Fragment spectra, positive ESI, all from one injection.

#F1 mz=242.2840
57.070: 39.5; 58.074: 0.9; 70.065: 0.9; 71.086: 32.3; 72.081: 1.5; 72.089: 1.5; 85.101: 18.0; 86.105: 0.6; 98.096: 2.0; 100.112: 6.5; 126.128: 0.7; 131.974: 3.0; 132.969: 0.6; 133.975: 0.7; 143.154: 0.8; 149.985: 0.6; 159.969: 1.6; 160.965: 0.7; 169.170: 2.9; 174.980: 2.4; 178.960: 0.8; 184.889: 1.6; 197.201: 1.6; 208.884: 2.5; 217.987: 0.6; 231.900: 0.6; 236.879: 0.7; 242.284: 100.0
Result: Ion formula C16H36N+; adduct and structure open. Confidence 1.00. RT 5.6 min.
Annotated peaks: 242.284: C16H36N+ precursor; 100.112: C6H14N+; 85.101: C6H13+; 71.086: C5H11+; 57.070: C4H9+

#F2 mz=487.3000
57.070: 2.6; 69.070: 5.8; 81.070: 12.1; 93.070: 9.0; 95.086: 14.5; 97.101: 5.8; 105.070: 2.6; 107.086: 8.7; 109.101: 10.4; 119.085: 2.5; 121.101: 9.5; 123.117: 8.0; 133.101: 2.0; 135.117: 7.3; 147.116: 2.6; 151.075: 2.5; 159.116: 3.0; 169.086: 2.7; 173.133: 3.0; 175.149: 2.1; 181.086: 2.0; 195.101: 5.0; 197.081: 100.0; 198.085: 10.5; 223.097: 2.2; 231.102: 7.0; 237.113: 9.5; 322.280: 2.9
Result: Ion formula C29H43O6+; adduct and structure open. Class: Prenol lipids. Confidence 1.00. RT 5.6 min.
Annotated peaks: 237.113: C13H17O4+; 231.102: C14H15O3+; 197.081: C10H13O4+; 195.101: C11H15O3+; 135.117: C10H15+; 123.117: C9H15+; 121.101: C9H13+; 109.101: C8H13+; 107.086: C8H11+; 97.101: C7H13+; 95.086: C7H11+; 93.070: C7H9+; 81.070: C6H9+; 69.070: C5H9+

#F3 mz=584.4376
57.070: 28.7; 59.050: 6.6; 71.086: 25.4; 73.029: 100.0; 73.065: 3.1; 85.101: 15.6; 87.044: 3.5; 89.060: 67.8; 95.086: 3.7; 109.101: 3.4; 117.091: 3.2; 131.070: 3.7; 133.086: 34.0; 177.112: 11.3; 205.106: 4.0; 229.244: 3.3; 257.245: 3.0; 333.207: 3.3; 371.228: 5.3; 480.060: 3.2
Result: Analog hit: Polidocanol | CCCCCCCCCCCCOCCOCCOCCOCCOCCOCCOCCOCCOCCO | [M+NH4]+ | delta -16.0313 | -CH4. That gives C29H58O10 ([M+NH4]+). The link is tentative. RT 5.6 min.
Annotated peaks: 205.106: C9H17O5+; 177.112: C8H17O4+; 133.086: C6H13O3+; 131.070: C6H11O3+; 117.091: C6H13O2+; 109.101: C8H13+; 95.086: C7H11+; 89.060: C4H9O2+; 87.044: C4H7O2+; 85.101: C6H13+; 73.065: C4H9O+; 73.029: C3H5O2+; 71.086: C5H11+; 57.070: C4H9+

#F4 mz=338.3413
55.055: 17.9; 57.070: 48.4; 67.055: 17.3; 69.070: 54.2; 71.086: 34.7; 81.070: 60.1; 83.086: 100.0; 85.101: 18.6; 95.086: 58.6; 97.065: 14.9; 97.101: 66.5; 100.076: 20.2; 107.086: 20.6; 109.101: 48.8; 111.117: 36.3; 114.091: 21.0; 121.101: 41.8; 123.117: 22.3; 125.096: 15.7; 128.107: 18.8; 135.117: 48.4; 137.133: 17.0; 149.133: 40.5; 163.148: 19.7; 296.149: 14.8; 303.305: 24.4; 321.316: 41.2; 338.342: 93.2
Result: Ion formula C22H44NO+; adduct and structure open. Confidence 1.00. RT 5.6 min.
Annotated peaks: 338.342: C22H44NO+ precursor; 321.316: C22H41O+; 303.305: C22H39+; 163.148: C12H19+; 149.133: C11H17+; 137.133: C10H17+; 135.117: C10H15+; 128.107: C7H14NO+; 125.096: C8H13O+; 123.117: C9H15+; 121.101: C9H13+; 114.091: C6H12NO+; 111.117: C8H15+; 109.101: C8H13+; 107.086: C8H11+; 100.076: C5H10NO+; 97.101: C7H13+; 97.065: C6H9O+; 95.086: C7H11+; 85.101: C6H13+; 83.086: C6H11+; 81.070: C6H9+; 71.086: C5H11+; 69.070: C5H9+; 67.055: C5H7+; 57.070: C4H9+; 55.055: C4H7+

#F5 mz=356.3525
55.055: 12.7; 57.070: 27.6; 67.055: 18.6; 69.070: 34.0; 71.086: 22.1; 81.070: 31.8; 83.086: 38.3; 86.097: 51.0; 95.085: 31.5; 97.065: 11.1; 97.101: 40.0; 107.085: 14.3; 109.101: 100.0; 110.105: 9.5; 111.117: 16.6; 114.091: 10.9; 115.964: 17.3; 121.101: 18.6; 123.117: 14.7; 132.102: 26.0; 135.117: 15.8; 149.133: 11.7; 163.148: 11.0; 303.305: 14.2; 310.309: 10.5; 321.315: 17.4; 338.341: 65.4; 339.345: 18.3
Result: Ion C22H46NO2+, likely [M+H]+ of C22H45NO2; structure open. Class: Fatty Acyls. Confidence 0.85. RT 5.6 min.
Annotated peaks: 338.341: C22H44NO+; 321.315: C22H41O+; 310.309: C20H40NO+; 303.305: C22H39+; 163.148: C12H19+; 149.133: C11H17+; 135.117: C10H15+; 132.102: C6H14NO2+; 123.117: C9H15+; 121.101: C9H13+; 114.091: C6H12NO+; 111.117: C8H15+; 109.101: C8H13+; 107.085: C8H11+; 97.101: C7H13+; 97.065: C6H9O+; 95.085: C7H11+; 86.097: C5H12N+; 83.086: C6H11+; 81.070: C6H9+; 71.086: C5H11+; 69.070: C5H9+; 67.055: C5H7+; 57.070: C4H9+; 55.055: C4H7+
Chance of each structure for C22H45NO2 [M+H]+: NC(=O)CCCCCCCCCCCCCCCCCCCCCO (in silico) (0.07); CCCCCCCCCCCCCCCCCCCC(O)CC(N)=O (in silico) (0.03); other (0.90)

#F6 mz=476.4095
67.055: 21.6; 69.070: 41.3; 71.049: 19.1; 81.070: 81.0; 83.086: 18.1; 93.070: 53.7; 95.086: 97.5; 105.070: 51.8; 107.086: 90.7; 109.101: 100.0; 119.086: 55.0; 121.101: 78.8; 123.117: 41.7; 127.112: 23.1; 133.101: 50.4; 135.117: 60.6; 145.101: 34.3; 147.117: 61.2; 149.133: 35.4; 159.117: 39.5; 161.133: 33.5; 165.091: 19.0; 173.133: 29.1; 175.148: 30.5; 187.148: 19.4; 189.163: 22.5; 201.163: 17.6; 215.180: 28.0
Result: Ion C30H54NO3+, likely [M+NH4]+ of C30H50O3; structure open. Class: Prenol lipids. Confidence 0.95. RT 5.7 min.
Annotated peaks: 215.180: C16H23+; 201.163: C15H21+; 189.163: C14H21+; 187.148: C14H19+; 175.148: C13H19+; 173.133: C13H17+; 165.091: C10H13O2+; 161.133: C12H17+; 159.117: C12H15+; 149.133: C11H17+; 147.117: C11H15+; 145.101: C11H13+; 135.117: C10H15+; 133.101: C10H13+; 127.112: C8H15O+; 123.117: C9H15+; 121.101: C9H13+; 119.086: C9H11+; 109.101: C8H13+; 107.086: C8H11+; 105.070: C8H9+; 95.086: C7H11+; 93.070: C7H9+; 83.086: C6H11+; 81.070: C6H9+; 71.049: C4H7O+; 69.070: C5H9+; 67.055: C5H7+

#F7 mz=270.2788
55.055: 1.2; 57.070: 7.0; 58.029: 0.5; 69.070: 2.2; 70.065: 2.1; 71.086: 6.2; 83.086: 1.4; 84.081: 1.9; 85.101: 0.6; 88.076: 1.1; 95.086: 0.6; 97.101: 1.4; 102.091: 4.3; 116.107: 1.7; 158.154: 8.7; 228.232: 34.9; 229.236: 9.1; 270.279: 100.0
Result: Ion C17H36NO+, likely [M+H]+ of C17H35NO; structure open. Confidence 0.98. RT 5.7 min.
Annotated peaks: 270.279: C17H36NO+ precursor; 228.232: C14H30NO+; 158.154: C9H20NO+; 116.107: C6H14NO+; 102.091: C5H12NO+; 97.101: C7H13+; 84.081: C5H10N+; 83.086: C6H11+; 71.086: C5H11+; 70.065: C4H8N+; 69.070: C5H9+; 57.070: C4H9+

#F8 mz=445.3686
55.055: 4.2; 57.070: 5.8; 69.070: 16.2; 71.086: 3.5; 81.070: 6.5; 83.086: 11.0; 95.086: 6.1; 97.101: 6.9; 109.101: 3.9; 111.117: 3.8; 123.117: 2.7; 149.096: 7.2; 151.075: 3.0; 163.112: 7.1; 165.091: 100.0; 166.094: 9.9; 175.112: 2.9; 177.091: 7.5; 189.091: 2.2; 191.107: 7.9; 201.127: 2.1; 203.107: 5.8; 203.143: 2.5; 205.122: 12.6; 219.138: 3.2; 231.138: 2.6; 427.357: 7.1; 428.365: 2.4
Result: Ion C29H49O3+, likely [M+H]+ of C29H48O3; structure open. Class: Prenol lipids. Confidence 0.72. RT 5.7 min.
Annotated peaks: 427.357: C29H47O2+; 205.122: C13H17O2+; 203.107: C13H15O2+; 191.107: C12H15O2+; 177.091: C11H13O2+; 165.091: C10H13O2+; 163.112: C11H15O+; 149.096: C10H13O+; 97.101: C7H13+; 95.086: C7H11+; 83.086: C6H11+; 81.070: C6H9+; 69.070: C5H9+; 57.070: C4H9+; 55.055: C4H7+
Chance of each structure for C29H48O3 [M+H]+: Cc1c(C)c2c(c(C)c1O)CC(=O)C(C)(CCCC(C)CCCC(C)CCCC(C)C)O2 (0.09); Cc1c(C)c2c(c(C)c1O)CCC(C)(CCCC(C)CCCC(C)CCCC1(C)CO1)O2 (in silico) (0.07); Cc1c(C)c2c(c(C)c1O)CCC(C)(CCCC(C)CCCC(C)CCC1OC1(C)C)O2 (in silico) (0.03); other (0.81)

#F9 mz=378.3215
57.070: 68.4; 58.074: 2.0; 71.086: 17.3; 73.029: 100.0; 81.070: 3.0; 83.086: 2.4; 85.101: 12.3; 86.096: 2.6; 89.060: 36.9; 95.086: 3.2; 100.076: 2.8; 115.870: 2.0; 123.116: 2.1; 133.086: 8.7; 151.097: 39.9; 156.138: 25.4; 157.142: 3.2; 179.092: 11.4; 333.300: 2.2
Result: Ion formula C20H44NO5+; adduct and structure open. Confidence 0.99. RT 5.8 min.
Annotated peaks: 179.092: C7H15O5+; 156.138: C9H18NO+; 151.097: C6H15O4+; 85.101: C6H13+; 73.029: C3H5O2+; 71.086: C5H11+; 57.070: C4H9+

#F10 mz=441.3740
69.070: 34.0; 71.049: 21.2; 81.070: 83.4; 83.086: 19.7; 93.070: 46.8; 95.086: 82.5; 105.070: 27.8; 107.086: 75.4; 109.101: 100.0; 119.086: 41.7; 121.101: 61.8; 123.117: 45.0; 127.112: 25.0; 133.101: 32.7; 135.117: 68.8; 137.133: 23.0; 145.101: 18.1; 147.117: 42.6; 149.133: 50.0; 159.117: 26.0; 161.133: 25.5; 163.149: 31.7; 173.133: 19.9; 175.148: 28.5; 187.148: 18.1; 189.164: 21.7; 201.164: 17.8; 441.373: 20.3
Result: Ion C30H49O2+, likely [M+H]+ of C30H48O2; structure open. Class: Prenol lipids. Confidence 0.84. RT 5.8 min.
Annotated peaks: 441.373: C30H49O2+ precursor; 201.164: C15H21+; 189.164: C14H21+; 187.148: C14H19+; 175.148: C13H19+; 173.133: C13H17+; 163.149: C12H19+; 161.133: C12H17+; 159.117: C12H15+; 149.133: C11H17+; 147.117: C11H15+; 145.101: C11H13+; 137.133: C10H17+; 135.117: C10H15+; 133.101: C10H13+; 127.112: C8H15O+; 123.117: C9H15+; 121.101: C9H13+; 119.086: C9H11+; 109.101: C8H13+; 107.086: C8H11+; 105.070: C8H9+; 95.086: C7H11+; 93.070: C7H9+; 83.086: C6H11+; 81.070: C6H9+; 71.049: C4H7O+; 69.070: C5H9+
Chance of each structure for C30H48O2 [M+H]+: allobetulone, CC1(C)CCC23CCC4(C)C(CCC5C6(C)CCC(=O)C(C)(C)C6CCC54C)C2C1OC3 (0.08); Canophyllal, CC1C(=O)CCC2C1(C)CCC1C2(C)CCC2(C)C3CC(C)(C)CCC3(C=O)CCC12C (0.06); other (0.86)

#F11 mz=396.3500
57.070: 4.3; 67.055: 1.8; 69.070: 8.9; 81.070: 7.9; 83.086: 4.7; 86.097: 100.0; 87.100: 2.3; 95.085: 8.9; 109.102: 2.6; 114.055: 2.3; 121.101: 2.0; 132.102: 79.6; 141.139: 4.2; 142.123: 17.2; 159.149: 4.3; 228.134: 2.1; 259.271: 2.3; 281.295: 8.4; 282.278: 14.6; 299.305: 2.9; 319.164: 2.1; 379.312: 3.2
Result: Ion C24H46NO3+, likely [M+H]+ of C24H45NO3; structure open. Class: Carboxylic acids and derivatives. Confidence 0.94. RT 5.8 min.
Annotated peaks: 282.278: C18H36NO+; 142.123: C8H16NO+; 132.102: C6H14NO2+; 95.085: C7H11+; 86.097: C5H12N+; 83.086: C6H11+; 81.070: C6H9+; 69.070: C5H9+; 57.070: C4H9+

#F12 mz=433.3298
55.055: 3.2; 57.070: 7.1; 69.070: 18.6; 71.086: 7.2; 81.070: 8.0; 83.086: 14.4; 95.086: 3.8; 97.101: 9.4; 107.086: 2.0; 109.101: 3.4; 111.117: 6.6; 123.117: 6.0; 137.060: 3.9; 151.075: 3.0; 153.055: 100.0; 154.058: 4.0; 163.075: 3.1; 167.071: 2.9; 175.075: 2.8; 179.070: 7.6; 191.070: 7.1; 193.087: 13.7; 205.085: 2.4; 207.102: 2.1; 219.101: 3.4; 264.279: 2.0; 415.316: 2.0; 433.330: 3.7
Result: Ion formula C27H45O4+; adduct and structure open. Another ion of the same compound would help confirm this. Confidence 0.91. RT 5.8 min.
Annotated peaks: 433.330: C27H45O4+ precursor; 193.087: C11H13O3+; 191.070: C11H11O3+; 179.070: C10H11O3+; 153.055: C8H9O3+; 123.117: C9H15+; 111.117: C8H15+; 97.101: C7H13+; 83.086: C6H11+; 81.070: C6H9+; 71.086: C5H11+; 69.070: C5H9+; 57.070: C4H9+

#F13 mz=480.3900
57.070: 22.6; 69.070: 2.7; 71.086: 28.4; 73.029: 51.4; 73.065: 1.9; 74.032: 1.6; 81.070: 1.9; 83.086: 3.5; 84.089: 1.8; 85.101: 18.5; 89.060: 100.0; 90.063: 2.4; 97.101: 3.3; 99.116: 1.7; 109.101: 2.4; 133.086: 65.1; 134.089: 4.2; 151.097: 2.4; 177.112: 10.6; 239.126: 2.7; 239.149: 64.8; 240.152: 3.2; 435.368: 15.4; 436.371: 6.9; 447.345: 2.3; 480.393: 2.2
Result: Ion C25H54NO7+, likely [M+NH4]+ of C25H50O7; structure open. Class: Carboxylic acids and derivatives. Confidence 0.93. RT 5.8 min.
Annotated peaks: 480.393: C25H54NO7+ precursor; 435.368: C24H51O6+; 239.149: C10H23O6+; 85.101: C6H13+; 73.029: C3H5O2+; 71.086: C5H11+; 57.070: C4H9+
Chance of each structure for C25H50O7 [M+NH4]+: CCCCCCCCCCCCCCOCCOCCOCCOCCOCCOC=O (in silico) (0.11); CCCCCCCCCCCCCOCCOCCOCCOCCOCCOC(C)=O (0.05); other (0.84)

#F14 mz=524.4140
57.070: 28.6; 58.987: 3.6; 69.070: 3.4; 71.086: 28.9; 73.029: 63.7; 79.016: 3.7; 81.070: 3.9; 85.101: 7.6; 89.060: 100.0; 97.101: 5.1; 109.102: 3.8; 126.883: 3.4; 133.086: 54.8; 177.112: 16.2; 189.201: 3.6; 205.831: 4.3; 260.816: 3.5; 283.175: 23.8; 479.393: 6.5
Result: Ion C27H58NO8+, likely [M+NH4]+ of C27H54O8; structure open. Class: Carboxylic acids and derivatives. Confidence 0.96. RT 5.8 min.
Annotated peaks: 479.393: C26H55O7+; 283.175: C12H27O7+; 97.101: C7H13+; 85.101: C6H13+; 73.029: C3H5O2+; 71.086: C5H11+; 57.070: C4H9+
Chance of each structure for C27H54O8 [M+NH4]+: CCCCCCCCCCCCCCOCCOCCOCCOCCOCCOCCOC=O (in silico) (0.14); other (0.86)

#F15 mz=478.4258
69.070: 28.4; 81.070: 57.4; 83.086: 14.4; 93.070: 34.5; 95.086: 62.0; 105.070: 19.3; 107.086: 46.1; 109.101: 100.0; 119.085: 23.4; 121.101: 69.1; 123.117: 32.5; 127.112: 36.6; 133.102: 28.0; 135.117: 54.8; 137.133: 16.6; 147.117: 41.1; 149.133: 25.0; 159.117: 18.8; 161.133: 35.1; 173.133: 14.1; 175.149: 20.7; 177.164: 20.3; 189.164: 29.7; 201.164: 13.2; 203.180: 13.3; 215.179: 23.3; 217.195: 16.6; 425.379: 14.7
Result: Ion C30H56NO3+, likely [M+NH4]+ of C30H52O3; structure open. Class: Prenol lipids. Confidence 0.97. RT 5.8 min.
Annotated peaks: 425.379: C30H49O+; 217.195: C16H25+; 215.179: C16H23+; 203.180: C15H23+; 201.164: C15H21+; 189.164: C14H21+; 177.164: C13H21+; 175.149: C13H19+; 173.133: C13H17+; 161.133: C12H17+; 159.117: C12H15+; 149.133: C11H17+; 147.117: C11H15+; 137.133: C10H17+; 135.117: C10H15+; 133.102: C10H13+; 127.112: C8H15O+; 123.117: C9H15+; 121.101: C9H13+; 119.085: C9H11+; 109.101: C8H13+; 107.086: C8H11+; 105.070: C8H9+; 95.086: C7H11+; 93.070: C7H9+; 83.086: C6H11+; 81.070: C6H9+; 69.070: C5H9+
Chance of each structure for C30H52O3 [M+NH4]+: Protopanaxadiol, CC(C)=CCCC(C)(O)C1CCC2(C)C1C(O)CC1C3(C)CCC(O)C(C)(C)C3CCC12C (0.17); Cycloartane-3,24,25-triol, CC(CCC(O)C(C)(C)O)C1CCC2(C)C3CCC4C(C)(C)C(O)CCC45CC35CCC12C (0.06); CC(=CCCC=C(C)CCC1C2(C)CCC(O2)C1(C)C)CCC=C(C)CCC(O)C(C)(C)O (0.04); Panaxadiol, CC1(C)CCCC(C)(C2CCC3(C)C2C(O)CC2C4(C)CCC(O)C(C)(C)C4CCC23C)O1 (0.04); other (0.69)

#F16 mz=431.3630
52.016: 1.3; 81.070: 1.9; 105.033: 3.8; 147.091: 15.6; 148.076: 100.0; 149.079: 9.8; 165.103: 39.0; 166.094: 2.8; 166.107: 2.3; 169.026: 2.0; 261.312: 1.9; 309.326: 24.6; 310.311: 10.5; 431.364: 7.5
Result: Ion C27H47N2O2+, likely [M+H]+ of C27H46N2O2; structure open. Class: Benzene and substituted derivatives. Confidence 0.99. RT 5.9 min.
Annotated peaks: 431.364: C27H47N2O2+ precursor; 310.311: C20H40NO+; 309.326: C20H41N2+; 165.103: C9H13N2O+; 148.076: C9H10NO+; 147.091: C9H11N2+

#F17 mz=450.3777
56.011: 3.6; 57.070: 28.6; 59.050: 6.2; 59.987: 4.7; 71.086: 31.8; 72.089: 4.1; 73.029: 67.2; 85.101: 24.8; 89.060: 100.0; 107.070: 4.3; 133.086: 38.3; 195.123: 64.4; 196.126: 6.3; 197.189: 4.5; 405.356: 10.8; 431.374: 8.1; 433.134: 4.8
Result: Ion C24H52NO6+, likely [M+NH4]+ of C24H48O6; structure open. Class: Carboxylic acids and derivatives. Confidence 0.98. RT 5.9 min.
Annotated peaks: 405.356: C23H49O5+; 197.189: C13H25O+; 195.123: C8H19O5+; 107.070: C4H11O3+; 85.101: C6H13+; 73.029: C3H5O2+; 71.086: C5H11+; 59.050: C3H7O+; 57.070: C4H9+
Chance of each structure for C24H48O6 [M+NH4]+: CCCCCCCCCCCCCCCOCCOCCOCCOCCOC=O (in silico) (0.20); other (0.80)

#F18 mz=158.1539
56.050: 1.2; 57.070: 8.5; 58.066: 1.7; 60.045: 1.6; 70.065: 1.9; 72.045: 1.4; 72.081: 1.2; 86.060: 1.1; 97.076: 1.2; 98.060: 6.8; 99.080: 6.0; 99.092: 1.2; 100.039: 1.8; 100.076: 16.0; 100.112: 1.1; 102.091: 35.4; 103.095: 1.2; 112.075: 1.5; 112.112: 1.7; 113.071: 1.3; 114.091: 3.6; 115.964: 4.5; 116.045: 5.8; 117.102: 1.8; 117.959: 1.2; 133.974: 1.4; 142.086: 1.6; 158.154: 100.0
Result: Ion C9H20NO+, likely [M+H]+ of C9H19NO; structure open. Confidence 0.91. RT 5.9 min.
Annotated peaks: 158.154: C9H20NO+ precursor; 114.091: C6H12NO+; 112.112: C7H14N+; 102.091: C5H12NO+; 100.076: C5H10NO+; 99.080: C6H11O+; 70.065: C4H8N+; 60.045: C2H6NO+; 58.066: C3H8N+; 57.070: C4H9+

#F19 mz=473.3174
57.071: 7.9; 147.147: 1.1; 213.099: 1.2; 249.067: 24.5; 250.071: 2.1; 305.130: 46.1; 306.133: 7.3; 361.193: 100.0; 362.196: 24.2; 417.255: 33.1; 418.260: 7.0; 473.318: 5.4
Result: Ion C29H46O3P+, likely [M+H]+ of C29H45O3P; structure open. Class: Benzene and substituted derivatives. Confidence 0.94. RT 6.0 min.
Annotated peaks: 473.318: C29H46O3P+ precursor; 417.255: C25H38O3P+; 361.193: C21H30O3P+; 305.130: C17H22O3P+; 249.067: C13H14O3P+; 57.071: C4H9+
Chance of each structure for C29H45O3P [M+H]+: CC(C)(C)c1ccc(OP(C)(=O)Oc2ccc(C(C)(C)C)cc2C(C)(C)C)c(C(C)(C)C)c1 (0.25); bis(2,4-ditert-butylphenyl) methyl phosphite, COP(Oc1ccc(C(C)(C)C)cc1C(C)(C)C)Oc1ccc(C(C)(C)C)cc1C(C)(C)C (0.14); Cc1cc(C(C)(C)C)c(OP(O)Oc2ccc(C(C)(C)C)cc2C(C)(C)C)c(C(C)(C)C)c1 (0.11); other (0.50)

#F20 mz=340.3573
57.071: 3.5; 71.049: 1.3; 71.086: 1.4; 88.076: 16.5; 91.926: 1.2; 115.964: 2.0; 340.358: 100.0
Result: Ion C22H46NO+, likely [M+H]+ of C22H45NO; structure open. Confidence 0.98. RT 6.2 min.
Annotated peaks: 340.358: C22H46NO+ precursor; 88.076: C4H10NO+; 71.086: C5H11+; 71.049: C4H7O+; 57.071: C4H9+
Chance of each structure for C22H45NO [M+H]+: N-octadecylbutanamide, CCCCCCCCCCCCCCCCCCNC(=O)CCC (0.47); 2-methyl-N-octadecylpropanamide, CCCCCCCCCCCCCCCCCCNC(=O)C(C)C (0.04); other (0.49)

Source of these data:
Source: Mus musculus
Acquired on: Q Exactive
Preparation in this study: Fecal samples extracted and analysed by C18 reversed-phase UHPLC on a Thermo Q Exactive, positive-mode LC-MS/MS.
Medium: high-fat diet
Treatment: control (no sleep disruption)
Latitude and longitude as deposited: 42.06 N, 87.67 W
Time: day 4 of sleep disruption
Material: feces
Method: C18 RP UHPLC, Q Exactive, positive mode
Strain: C57BL/6N
Title: ONR MouseStudy
